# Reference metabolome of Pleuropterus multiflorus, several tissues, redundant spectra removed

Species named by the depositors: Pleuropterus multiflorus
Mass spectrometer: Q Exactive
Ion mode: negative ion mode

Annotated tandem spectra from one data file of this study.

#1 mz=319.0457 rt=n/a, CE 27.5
59.0138 7 "C2H3O2-"
99.0087 8 "C4H3O3-"
109.0294 8 "C6H5O2-"
123.0088 15
125.0243 34 "C6H5O3-"
137.0243 16 "C7H5O3-"
141.0194 27 "C6H5O4-"
143.0501 8 "C10H7O-"
145.0296 8 "C9H5O2-"
149.0244 11 "C8H5O3-"
151.0036 9
153.0194 29 "C7H5O4-"
159.0455 15 "C10H7O2-"
165.0194 11 "C8H5O4-"
167.0349 31 "C8H7O4-"
167.0502 7 "C12H7O-"
171.0453 7 "C11H7O2-"
175.0396 7 "C10H7O3-"
177.0191 31 "C9H5O4-"
183.0455 18 "C12H7O2-"
187.0399 20 "C11H7O3-"
191.0349 29 "C10H7O4-"
193.0143 19 "C9H5O5-"
211.0399 24 "C13H7O3-"
214.0273 10
215.0349 58 "C12H7O4-"
217.0142 20
229.0145 9
229.0501 20 "C13H9O4- loss of C2H2O4"
233.0452 35 "C12H9O5- loss of C3H2O3"
239.0356 12
247.0611 7 "C13H11O5- loss of C2O3"
257.0458 23 "C14H9O5- loss of CH2O3"
275.0560 9 "C14H11O6- loss of CO2"
301.0353 100 "C15H9O7- loss of H2O"
319.0454 49 "C15H11O8- (precursor)"
Assignment: Likely formula C15H12O8 ([M-H]-, ion C15H11O8-). Confidence 0.99.

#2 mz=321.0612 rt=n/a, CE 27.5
59.0137 13 "C2H3O2-"
68.9982 7 "C3HO2-"
71.0138 10 "C3H3O2-"
83.0138 19 "C4H3O2-"
87.0086 7 "C3H3O3-"
93.0346 18 "C6H5O-"
111.0089 5 "C5H3O3-"
115.0038 13 "C4H3O4-"
117.0347 7 "C8H5O-"
119.0503 29 "C8H7O-"
127.0035 10 "C5H3O4-"
133.0659 13 "C9H9O-"
139.0037 9
145.0293 11 "C9H5O2-"
147.0452 22 "C9H7O2-"
149.0607 20 "C9H9O2-"
157.0143 15 "C6H5O5-"
159.0454 5 "C10H7O2-"
161.0607 11 "C10H9O2-"
163.0403 6 "C9H7O3-"
165.0556 7 "C9H9O3-"
173.0610 7 "C11H9O2-"
175.0250 21 "C6H7O6-"
177.0558 33 "C10H9O3-"
185.0607 5 "C12H9O2-"
189.0554 5 "C11H9O3-"
193.0504 8 "C10H9O4-"
203.0715 19 "C12H11O3-"
217.0502 14 "C12H9O4-"
221.0454 100 "C11H9O5-"
222.0483 7
229.0498 5
261.0403 30 "C13H9O6- loss of C2H4O2"
277.0719 6 "C14H13O6- loss of CO2"
291.0513 10 "C14H11O7- loss of CH2O"
321.0611 14 "C15H13O8- (precursor)"
Assignment: Ion formula C15H13O8-; adduct and structure open. Confidence 1.00.

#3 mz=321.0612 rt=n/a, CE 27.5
59.0137 13 "C2H3O2-"
68.9982 7 "C3HO2-"
71.0138 10 "C3H3O2-"
83.0138 19 "C4H3O2-"
87.0086 7 "C3H3O3-"
93.0346 18 "C6H5O-"
111.0089 5 "C5H3O3-"
115.0038 13 "C4H3O4-"
117.0347 7 "C8H5O-"
119.0503 29 "C8H7O-"
127.0035 10 "C5H3O4-"
133.0659 13 "C9H9O-"
139.0037 9
145.0293 11 "C9H5O2-"
147.0452 22 "C9H7O2-"
149.0607 20 "C9H9O2-"
157.0143 15 "C6H5O5-"
159.0454 5 "C10H7O2-"
161.0607 11 "C10H9O2-"
163.0403 6 "C9H7O3-"
165.0556 7 "C9H9O3-"
173.0610 7 "C11H9O2-"
175.0250 21 "C6H7O6-"
177.0558 33 "C10H9O3-"
185.0607 5 "C12H9O2-"
189.0554 5 "C11H9O3-"
193.0504 8 "C10H9O4-"
203.0715 19 "C12H11O3-"
217.0502 14 "C12H9O4-"
221.0454 100 "C11H9O5-"
222.0483 7
229.0498 5
261.0403 30 "C13H9O6- loss of C2H4O2"
277.0719 6 "C14H13O6- loss of CO2"
291.0513 10 "C14H11O7- loss of CH2O"
321.0611 14 "C15H13O8- (precursor)"
Assignment: Ion formula C15H13O8-; adduct and structure open. Confidence 1.00.

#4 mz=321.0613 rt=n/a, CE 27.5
59.0138 12 "C2H3O2-"
71.0138 13 "C3H3O2-"
87.0088 20 "C3H3O3-"
115.0037 40 "C4H3O4-"
119.0502 25 "C8H7O-"
163.0400 29 "C9H7O3-"
175.0247 100 "C6H7O6-"
176.0280 3
Assignment: Ion formula C15H13O8-; adduct and structure open. Class: Cinnamic acids and derivatives. Confidence 1.00.

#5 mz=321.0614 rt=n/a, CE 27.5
57.0345 3
59.0138 5 "C2H3O2-"
65.0033 4
83.0139 11 "C4H3O2-"
107.0139 4
109.0298 4 "C6H5O2-"
123.0089 4
124.0168 4
125.0245 21 "C6H5O3-"
128.0352 6
129.0387 3
139.0399 4 "C7H7O3-"
151.0034 15
153.0193 100 "C7H5O4-"
154.0226 4
167.0348 26 "C8H7O4-"
Assignment: Ion formula C15H13O8-; adduct and structure open. Confidence 1.00.
